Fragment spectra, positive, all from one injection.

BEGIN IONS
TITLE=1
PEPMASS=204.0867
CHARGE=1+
138.0548 100 C7H8NO2+ loss of CH6O3
144.0660 36 C6H10NO3+ loss of C2H4O2
126.0551 34 C6H8NO2+ loss of C2H6O3
185.9282 14
85.0287 10 C4H5O2+
157.0614 10
115.0507 8
168.0654 7 C8H10NO3+ loss of 2 H2O
98.0600 7 C5H8NO+
96.0444 7 C5H6NO+
END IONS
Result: The ion is C8H14NO5+. Likely class: Organooxygen compounds. Elutes at 0.6 min.

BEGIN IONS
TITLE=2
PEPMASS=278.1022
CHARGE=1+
236.0917 100 C12H14NO4+ loss of C2H2O
218.0813 93 C12H12NO3+ loss of C2H4O2
208.0968 23 C11H14NO3+ loss of C3H2O2
178.0498 14 C9H8NO3+
120.0809 14 C8H10N+
86.0966 7
190.0856 6 C11H12NO2+ loss of C3H4O3
176.0709 5 C10H10NO2+
128.8879 3
END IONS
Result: Level 4: C14H15NO5 | [M+H]+. Elutes at 2.7 min.

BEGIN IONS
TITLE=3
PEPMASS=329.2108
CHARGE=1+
329.2098 100 C21H29O3+ precursor
311.2002 22 C21H27O2+ loss of H2O
97.0648 13 C6H9O+
107.0856 9 C8H11+
121.0646 8 C8H9O+
81.0699 7 C6H9+
217.1727 6
157.1014 6 C12H13+
131.0857 6 C10H11+
116.0045 6
END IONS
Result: The ion is C21H29O3+. Likely class: Steroids and steroid derivatives. Elutes at 4.3 min.

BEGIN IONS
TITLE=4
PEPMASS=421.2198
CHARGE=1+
421.2196 100 C21H34NaO7+ precursor
335.1826 21 C17H28NaO5+ loss of C4H6O2
297.1315 11 C13H22NaO6+
209.0047 3 C7H6NaO6+
411.9630 3
414.8255 3
END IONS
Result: The ion is C21H34NaO7+. Elutes at 4.6 min.

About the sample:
Organism or sample type: Mus musculus
MS platform: Q Exactive
Study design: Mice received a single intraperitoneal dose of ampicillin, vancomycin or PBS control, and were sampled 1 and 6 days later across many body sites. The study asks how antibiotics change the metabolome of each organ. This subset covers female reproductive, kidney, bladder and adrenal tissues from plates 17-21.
Sample metadata: extract: methanol-water (1:1); material: adrenal gland; method: C18 reverse phase, positive ESI, Q Exactive; sex: female
Project: ABX 3D Mouse Plates 17-21
Keywords: Antibiotics, mouse models
